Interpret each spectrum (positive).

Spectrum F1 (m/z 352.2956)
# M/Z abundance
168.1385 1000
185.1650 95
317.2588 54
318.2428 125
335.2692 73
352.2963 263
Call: The ion is C20H38N3O2+. Retention 2.7 min.
Peaks:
352.2963 C20H38N3O2+ precursor
335.2692 C20H35N2O2+ loss of NH3
317.2588 C20H33N2O+ loss of H2O + NH3
185.1650 C10H21N2O+

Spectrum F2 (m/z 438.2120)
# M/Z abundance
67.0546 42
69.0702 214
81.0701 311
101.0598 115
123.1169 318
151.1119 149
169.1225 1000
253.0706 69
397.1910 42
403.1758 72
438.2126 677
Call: Best ion formula, uncertain: C22H32NO8+. Retention 2.7 min.
Peaks:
438.2126 C22H32NO8+ precursor
403.1758 C22H27O7+ loss of H2O + NH3
253.0706 C12H13O6+
169.1225 C10H17O2+
151.1119 C10H15O+
123.1169 C9H15+
101.0598 C5H9O2+
81.0701 C6H9+
69.0702 C5H9+
67.0546 C5H7+

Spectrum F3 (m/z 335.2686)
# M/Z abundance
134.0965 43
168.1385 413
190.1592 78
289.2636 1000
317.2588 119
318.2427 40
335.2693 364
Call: Ion C20H35N2O2+, likely [M+H]+ of C20H34N2O2; structure open. Retention 2.8 min.
Peaks:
335.2693 C20H35N2O2+ precursor
318.2427 C20H32NO2+ loss of NH3
317.2588 C20H33N2O+ loss of H2O
289.2636 C19H33N2+ loss of CH2O2
190.1592 C13H20N+
134.0965 C9H12N+

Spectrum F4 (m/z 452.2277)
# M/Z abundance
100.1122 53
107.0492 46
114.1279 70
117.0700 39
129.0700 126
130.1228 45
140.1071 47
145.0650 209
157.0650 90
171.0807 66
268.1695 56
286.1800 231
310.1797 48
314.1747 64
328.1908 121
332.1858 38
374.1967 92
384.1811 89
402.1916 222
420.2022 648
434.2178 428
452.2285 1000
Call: The ion is C23H34NO8+. Retention 2.8 min.
Peaks:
452.2285 C23H34NO8+ precursor
434.2178 C23H32NO7+ loss of H2O
420.2022 C22H30NO7+ loss of CH4O
402.1916 C22H28NO6+ loss of CH6O2
384.1811 C22H26NO5+ loss of CH8O3
374.1967 C21H28NO5+ loss of C2H6O3
332.1858 C19H26NO4+
328.1908 C20H26NO3+
314.1747 C19H24NO3+
310.1797 C20H24NO2+
286.1800 C18H24NO2+
268.1695 C18H22NO+
171.0807 C12H11O+
157.0650 C11H9O+
145.0650 C10H9O+
140.1071 C8H14NO+
130.1228 C7H16NO+
129.0700 C10H9+
117.0700 C9H9+
114.1279 C7H16N+
107.0492 C7H7O+
100.1122 C6H14N+

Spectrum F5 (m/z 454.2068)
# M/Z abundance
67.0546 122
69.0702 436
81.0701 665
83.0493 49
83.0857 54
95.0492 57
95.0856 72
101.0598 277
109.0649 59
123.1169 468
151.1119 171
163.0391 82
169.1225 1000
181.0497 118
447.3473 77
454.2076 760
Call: Ion C22H32NO9+, likely [M+NH4]+ of C22H28O9; structure open. Retention 2.9 min.
Peaks:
454.2076 C22H32NO9+ precursor
181.0497 C9H9O4+
169.1225 C10H17O2+
163.0391 C9H7O3+
151.1119 C10H15O+
123.1169 C9H15+
109.0649 C7H9O+
101.0598 C5H9O2+
95.0856 C7H11+
95.0492 C6H7O+
83.0857 C6H11+
83.0493 C5H7O+
81.0701 C6H9+
69.0702 C5H9+
67.0546 C5H7+

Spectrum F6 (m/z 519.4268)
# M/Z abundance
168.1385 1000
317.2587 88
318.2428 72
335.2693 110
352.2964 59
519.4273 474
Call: The ion is C30H55N4O3+. Retention 3.1 min.
Peaks:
519.4273 C30H55N4O3+ precursor
352.2964 C20H38N3O2+
335.2693 C20H35N2O2+
318.2428 C20H32NO2+
317.2587 C20H33N2O+

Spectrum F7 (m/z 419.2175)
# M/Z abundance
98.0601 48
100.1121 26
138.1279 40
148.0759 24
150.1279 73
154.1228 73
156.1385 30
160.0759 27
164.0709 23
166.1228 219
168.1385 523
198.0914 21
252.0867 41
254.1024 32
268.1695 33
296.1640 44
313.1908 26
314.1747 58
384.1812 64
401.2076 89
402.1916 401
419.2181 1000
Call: The ion is C22H31N2O6+. Retention 3.1 min.
Peaks:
419.2181 C22H31N2O6+ precursor
402.1916 C22H28NO6+ loss of NH3
401.2076 C22H29N2O5+ loss of H2O
384.1812 C22H26NO5+ loss of H2O + NH3
314.1747 C19H24NO3+
313.1908 C19H25N2O2+
296.1640 C19H22NO2+
268.1695 C18H22NO+
254.1024 C12H16NO5+
252.0867 C12H14NO5+
198.0914 C13H12NO+
166.1228 C10H16NO+
164.0709 C9H10NO2+
160.0759 C10H10NO+
156.1385 C9H18NO+
154.1228 C9H16NO+
150.1279 C10H16N+
148.0759 C9H10NO+
138.1279 C9H16N+
100.1121 C6H14N+
98.0601 C5H8NO+

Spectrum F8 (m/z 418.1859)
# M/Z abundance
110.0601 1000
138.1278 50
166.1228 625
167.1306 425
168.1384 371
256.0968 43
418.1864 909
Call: Formula C22H27NO7 ([M+H]+), rings plus double bonds: 10. No structure assigned. Retention 3.2 min.
Peaks:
418.1864 C22H28NO7+ precursor
256.0968 C15H14NO3+
166.1228 C10H16NO+
138.1278 C9H16N+
110.0601 C6H8NO+

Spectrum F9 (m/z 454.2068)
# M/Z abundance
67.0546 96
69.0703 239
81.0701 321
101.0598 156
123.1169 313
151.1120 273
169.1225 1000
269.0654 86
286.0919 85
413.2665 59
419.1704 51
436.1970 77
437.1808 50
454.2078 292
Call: Ion C22H32NO9+, likely [M+NH4]+ of C22H28O9; structure open. Retention 3.3 min.
Peaks:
454.2078 C22H32NO9+ precursor
437.1808 C22H29O9+ loss of NH3
436.1970 C22H30NO8+ loss of H2O
419.1704 C22H27O8+ loss of H2O + NH3
286.0919 C12H16NO7+
269.0654 C12H13O7+
169.1225 C10H17O2+
151.1120 C10H15O+
123.1169 C9H15+
101.0598 C5H9O2+
81.0701 C6H9+
69.0703 C5H9+
67.0546 C5H7+

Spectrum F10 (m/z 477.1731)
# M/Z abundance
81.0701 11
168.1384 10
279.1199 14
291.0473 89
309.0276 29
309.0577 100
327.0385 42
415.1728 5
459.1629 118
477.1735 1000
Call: Ion C22H30NaO10+, likely [M+Na]+ of C22H30O10; structure open. Retention 3.3 min.
Peaks:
477.1735 C22H30NaO10+ precursor
459.1629 C22H28NaO9+ loss of H2O
415.1728 C21H28NaO7+ loss of CH2O3
309.0577 C12H14NaO8+
291.0473 C12H12NaO7+
279.1199 C13H20NaO5+
81.0701 C6H9+

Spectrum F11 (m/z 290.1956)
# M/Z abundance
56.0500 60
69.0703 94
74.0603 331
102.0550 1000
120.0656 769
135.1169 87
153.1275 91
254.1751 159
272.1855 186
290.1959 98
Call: Ion C14H28NO5+, likely [M+H]+ of C14H27NO5; structure open. Class: Carboxylic acids and derivatives. Retention 3.4 min.
Peaks:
290.1959 C14H28NO5+ precursor
272.1855 C14H26NO4+ loss of H2O
254.1751 C14H24NO3+ loss of 2 H2O
153.1275 C10H17O+
135.1169 C10H15+
120.0656 C4H10NO3+
102.0550 C4H8NO2+
74.0603 C3H8NO+
69.0703 C5H9+
56.0500 C3H6N+
Ranked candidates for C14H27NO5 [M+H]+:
3-hydroxydecanoyl homoserine, CCCCCCCC(O)CC(=O)NC(CCO)C(=O)O (in silico) (0.12)
none of these (0.88)

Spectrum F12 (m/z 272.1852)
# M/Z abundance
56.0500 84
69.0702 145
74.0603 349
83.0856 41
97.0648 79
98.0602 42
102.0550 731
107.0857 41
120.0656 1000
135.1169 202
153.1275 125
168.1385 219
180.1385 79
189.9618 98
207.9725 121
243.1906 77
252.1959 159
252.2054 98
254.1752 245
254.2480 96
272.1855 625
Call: The ion is C14H26NO4+. Possibly an in-source product of F11. Retention 3.4 min.
Peaks:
272.1855 C14H26NO4+ precursor
254.1752 C14H24NO3+ loss of H2O
180.1385 C11H18NO+ loss of C3H8O3
153.1275 C10H17O+
135.1169 C10H15+
120.0656 C4H10NO3+
107.0857 C8H11+
102.0550 C4H8NO2+
98.0602 C5H8NO+
97.0648 C6H9O+
83.0856 C6H11+
74.0603 C3H8NO+
69.0702 C5H9+
56.0500 C3H6N+

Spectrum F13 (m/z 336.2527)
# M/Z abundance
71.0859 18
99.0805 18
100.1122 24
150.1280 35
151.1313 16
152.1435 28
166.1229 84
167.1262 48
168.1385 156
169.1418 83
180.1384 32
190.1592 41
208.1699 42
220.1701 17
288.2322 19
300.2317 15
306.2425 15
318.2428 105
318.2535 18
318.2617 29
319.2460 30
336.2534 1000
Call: The ion is C20H34NO3+. Retention 3.4 min.
Peaks:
336.2534 C20H34NO3+ precursor
318.2428 C20H32NO2+ loss of H2O
306.2425 C19H32NO2+ loss of CH2O
300.2317 C20H30NO+ loss of 2 H2O
288.2322 C19H30NO+ loss of CH4O2
220.1701 C14H22NO+
208.1699 C13H22NO+
190.1592 C13H20N+
180.1384 C11H18NO+
166.1229 C10H16NO+
152.1435 C10H18N+
150.1280 C10H16N+
100.1122 C6H14N+
99.0805 C6H11O+
71.0859 C5H11+

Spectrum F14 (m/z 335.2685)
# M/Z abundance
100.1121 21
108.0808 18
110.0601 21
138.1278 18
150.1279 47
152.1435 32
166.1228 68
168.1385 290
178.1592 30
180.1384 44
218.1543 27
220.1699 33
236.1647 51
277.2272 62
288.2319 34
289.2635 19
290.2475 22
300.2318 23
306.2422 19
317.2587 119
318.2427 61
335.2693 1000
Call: The ion is C20H35N2O2+. Retention 3.6 min.
Peaks:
335.2693 C20H35N2O2+ precursor
318.2427 C20H32NO2+ loss of NH3
317.2587 C20H33N2O+ loss of H2O
306.2422 C19H32NO2+ loss of CH3N
300.2318 C20H30NO+ loss of H2O + NH3
290.2475 C19H32NO+ loss of CH3NO
289.2635 C19H33N2+ loss of CH2O2
288.2319 C19H30NO+ loss of CH5NO
277.2272 C17H29N2O+ loss of C3H6O
236.1647 C14H22NO2+ loss of C6H13N
220.1699 C14H22NO+
218.1543 C14H20NO+
180.1384 C11H18NO+
178.1592 C12H20N+
166.1228 C10H16NO+
152.1435 C10H18N+
150.1279 C10H16N+
138.1278 C9H16N+
110.0601 C6H8NO+
108.0808 C7H10N+
100.1121 C6H14N+

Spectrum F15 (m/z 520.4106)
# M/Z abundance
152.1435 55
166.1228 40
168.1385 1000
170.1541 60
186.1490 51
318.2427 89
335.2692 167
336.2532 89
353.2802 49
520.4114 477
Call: Best ion formula, uncertain: C30H54N3O4+. Retention 3.6 min.
Peaks:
520.4114 C30H54N3O4+ precursor
353.2802 C20H37N2O3+
336.2532 C20H34NO3+
335.2692 C20H35N2O2+
318.2427 C20H32NO2+
186.1490 C10H20NO2+
170.1541 C10H20NO+
166.1228 C10H16NO+
152.1435 C10H18N+

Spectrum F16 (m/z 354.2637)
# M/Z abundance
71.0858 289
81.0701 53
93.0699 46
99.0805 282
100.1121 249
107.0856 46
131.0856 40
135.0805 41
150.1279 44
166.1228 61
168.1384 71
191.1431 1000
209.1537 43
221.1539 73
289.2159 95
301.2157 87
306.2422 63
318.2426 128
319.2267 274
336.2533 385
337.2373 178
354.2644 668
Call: The ion is C20H36NO4+. Retention 3.7 min.
Peaks:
354.2644 C20H36NO4+ precursor
337.2373 C20H33O4+ loss of NH3
336.2533 C20H34NO3+ loss of H2O
319.2267 C20H31O3+ loss of H2O + NH3
318.2426 C20H32NO2+ loss of 2 H2O
306.2422 C19H32NO2+ loss of CH4O2
301.2157 C20H29O2+ loss of 2 H2O + NH3
289.2159 C19H29O2+ loss of CH7NO2
221.1539 C14H21O2+
209.1537 C13H21O2+
191.1431 C13H19O+
166.1228 C10H16NO+
150.1279 C10H16N+
135.0805 C9H11O+
131.0856 C10H11+
107.0856 C8H11+
100.1121 C6H14N+
99.0805 C6H11O+
93.0699 C7H9+
81.0701 C6H9+
71.0858 C5H11+

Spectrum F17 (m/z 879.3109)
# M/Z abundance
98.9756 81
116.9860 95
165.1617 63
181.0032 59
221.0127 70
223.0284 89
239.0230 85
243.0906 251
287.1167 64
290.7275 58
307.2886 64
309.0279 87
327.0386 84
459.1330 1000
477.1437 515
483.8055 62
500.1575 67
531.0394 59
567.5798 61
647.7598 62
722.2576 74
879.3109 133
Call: No confident match or formula. Retention 3.8 min.

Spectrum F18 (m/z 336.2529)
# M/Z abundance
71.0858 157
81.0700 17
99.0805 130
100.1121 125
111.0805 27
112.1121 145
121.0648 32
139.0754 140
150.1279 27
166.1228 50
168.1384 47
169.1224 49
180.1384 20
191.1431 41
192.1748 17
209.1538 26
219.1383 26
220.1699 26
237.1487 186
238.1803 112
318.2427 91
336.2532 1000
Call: The ion is C20H34NO3+. Retention 3.9 min.
Peaks:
336.2532 C20H34NO3+ precursor
318.2427 C20H32NO2+ loss of H2O
238.1803 C14H24NO2+ loss of C6H10O
237.1487 C14H21O3+ loss of C6H13N
220.1699 C14H22NO+
219.1383 C14H19O2+
209.1538 C13H21O2+
192.1748 C13H22N+
191.1431 C13H19O+
180.1384 C11H18NO+
169.1224 C10H17O2+
166.1228 C10H16NO+
150.1279 C10H16N+
139.0754 C8H11O2+
121.0648 C8H9O+
112.1121 C7H14N+
111.0805 C7H11O+
100.1121 C6H14N+
99.0805 C6H11O+
81.0700 C6H9+
71.0858 C5H11+

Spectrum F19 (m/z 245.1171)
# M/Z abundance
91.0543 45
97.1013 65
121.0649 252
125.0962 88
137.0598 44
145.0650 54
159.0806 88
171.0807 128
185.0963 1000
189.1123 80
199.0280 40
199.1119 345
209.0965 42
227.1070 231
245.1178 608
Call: The ion is C15H17O3+. Retention 3.9 min.
Peaks:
245.1178 C15H17O3+ precursor
227.1070 C15H15O2+ loss of H2O
209.0965 C15H13O+ loss of 2 H2O
199.1119 C14H15O+ loss of CH2O2
185.0963 C13H13O+ loss of C2H4O2
171.0807 C12H11O+ loss of C3H6O2
159.0806 C11H11O+ loss of C4H6O2
145.0650 C10H9O+
137.0598 C8H9O2+
125.0962 C8H13O+
121.0649 C8H9O+
97.1013 C7H13+
91.0543 C7H7+

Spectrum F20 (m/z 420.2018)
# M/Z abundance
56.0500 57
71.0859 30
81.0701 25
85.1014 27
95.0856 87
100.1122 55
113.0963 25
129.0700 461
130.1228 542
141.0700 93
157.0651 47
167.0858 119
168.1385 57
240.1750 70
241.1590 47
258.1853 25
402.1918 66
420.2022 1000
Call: The ion is C22H30NO7+. Retention 4.0 min.
Peaks:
420.2022 C22H30NO7+ precursor
402.1918 C22H28NO6+ loss of H2O
258.1853 C17H24NO+
241.1590 C17H21O+
240.1750 C17H22N+
167.0858 C13H11+
157.0651 C11H9O+
141.0700 C11H9+
130.1228 C7H16NO+
129.0700 C10H9+
113.0963 C7H13O+
100.1122 C6H14N+
95.0856 C7H11+
85.1014 C6H13+
81.0701 C6H9+
71.0859 C5H11+
56.0500 C3H6N+

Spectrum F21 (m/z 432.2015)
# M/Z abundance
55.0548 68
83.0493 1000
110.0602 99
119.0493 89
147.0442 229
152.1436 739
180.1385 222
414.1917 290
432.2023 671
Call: Formula only (level 4): ion C23H30NO7+; adduct uncertain. Retention 4.0 min.
Peaks:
432.2023 C23H30NO7+ precursor
414.1917 C23H28NO6+ loss of H2O
180.1385 C11H18NO+
152.1436 C10H18N+
147.0442 C9H7O2+
119.0493 C8H7O+
110.0602 C6H8NO+
83.0493 C5H7O+
55.0548 C4H7+

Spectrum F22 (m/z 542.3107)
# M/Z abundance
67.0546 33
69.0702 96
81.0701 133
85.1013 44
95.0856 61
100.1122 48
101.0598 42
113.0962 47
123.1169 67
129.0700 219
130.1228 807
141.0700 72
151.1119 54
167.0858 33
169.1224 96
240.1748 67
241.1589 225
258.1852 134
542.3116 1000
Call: Level 4: C31H44NO7+. Retention 4.0 min.
Peaks:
542.3116 C31H44NO7+ precursor
258.1852 C17H24NO+
241.1589 C17H21O+
240.1748 C17H22N+
169.1224 C10H17O2+
167.0858 C13H11+
151.1119 C10H15O+
141.0700 C11H9+
130.1228 C7H16NO+
129.0700 C10H9+
123.1169 C9H15+
113.0962 C7H13O+
101.0598 C5H9O2+
100.1122 C6H14N+
95.0856 C7H11+
85.1013 C6H13+
81.0701 C6H9+
69.0702 C5H9+
67.0546 C5H7+

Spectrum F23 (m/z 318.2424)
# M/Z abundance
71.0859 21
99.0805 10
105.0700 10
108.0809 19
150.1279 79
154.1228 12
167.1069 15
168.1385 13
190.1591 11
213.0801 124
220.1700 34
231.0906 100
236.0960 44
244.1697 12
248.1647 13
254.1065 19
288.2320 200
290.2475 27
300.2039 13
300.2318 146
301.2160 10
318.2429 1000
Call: The ion is C20H32NO2+. Retention 4.0 min.
Peaks:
318.2429 C20H32NO2+ precursor
301.2160 C20H29O2+ loss of NH3
300.2318 C20H30NO+ loss of H2O
290.2475 C19H32NO+ loss of CO
288.2320 C19H30NO+ loss of CH2O
248.1647 C15H22NO2+ loss of C5H10
244.1697 C16H22NO+ loss of C4H10O
220.1700 C14H22NO+ loss of C6H10O
190.1591 C13H20N+
167.1069 C10H15O2+
154.1228 C9H16NO+
150.1279 C10H16N+
108.0809 C7H10N+
105.0700 C8H9+
99.0805 C6H11O+
71.0859 C5H11+

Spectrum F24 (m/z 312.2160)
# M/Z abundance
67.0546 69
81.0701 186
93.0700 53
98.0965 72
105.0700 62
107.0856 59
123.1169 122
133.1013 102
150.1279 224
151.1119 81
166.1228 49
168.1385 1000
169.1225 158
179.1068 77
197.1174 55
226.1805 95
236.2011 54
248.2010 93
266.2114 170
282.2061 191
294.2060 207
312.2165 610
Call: The ion is C17H30NO4+. Retention 4.3 min.
Peaks:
312.2165 C17H30NO4+ precursor
294.2060 C17H28NO3+ loss of H2O
282.2061 C16H28NO3+ loss of CH2O
266.2114 C16H28NO2+ loss of CH2O2
248.2010 C16H26NO+ loss of CH2O2 + H2O
236.2011 C15H26NO+ loss of C2H4O3
226.1805 C13H24NO2+ loss of C4H6O2
197.1174 C11H17O3+
179.1068 C11H15O2+
169.1225 C10H17O2+
166.1228 C10H16NO+
151.1119 C10H15O+
150.1279 C10H16N+
133.1013 C10H13+
123.1169 C9H15+
107.0856 C8H11+
105.0700 C8H9+
98.0965 C6H12N+
93.0700 C7H9+
81.0701 C6H9+
67.0546 C5H7+

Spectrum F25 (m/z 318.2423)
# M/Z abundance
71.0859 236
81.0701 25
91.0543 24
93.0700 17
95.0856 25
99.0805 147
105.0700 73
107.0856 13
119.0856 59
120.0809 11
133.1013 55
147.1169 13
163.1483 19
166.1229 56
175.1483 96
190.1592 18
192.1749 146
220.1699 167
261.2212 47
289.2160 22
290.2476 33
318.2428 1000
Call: The ion is C20H32NO2+. Retention 4.4 min.
Peaks:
318.2428 C20H32NO2+ precursor
290.2476 C19H32NO+ loss of CO
289.2160 C19H29O2+ loss of CH3N
261.2212 C18H29O+ loss of C2H3NO
220.1699 C14H22NO+ loss of C6H10O
192.1749 C13H22N+
190.1592 C13H20N+
175.1483 C13H19+
166.1229 C10H16NO+
163.1483 C12H19+
147.1169 C11H15+
133.1013 C10H13+
120.0809 C8H10N+
119.0856 C9H11+
107.0856 C8H11+
105.0700 C8H9+
99.0805 C6H11O+
95.0856 C7H11+
93.0700 C7H9+
91.0543 C7H7+
81.0701 C6H9+
71.0859 C5H11+

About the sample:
Organism or sample type: Methylobacter tundripaludum
MS platform: Q-Exactive
Study design: Non-targeted MS/MS screening of natural products from the methanotroph Methylobacter tundripaludum. Wild type, a knockout mutant and 15N-labelled cultures were analysed, along with chromatographic fractions for structure elucidation.
Preparation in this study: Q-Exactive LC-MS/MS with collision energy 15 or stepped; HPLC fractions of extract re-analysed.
Data set: Methylobacter Natural Product Discovery
Accession: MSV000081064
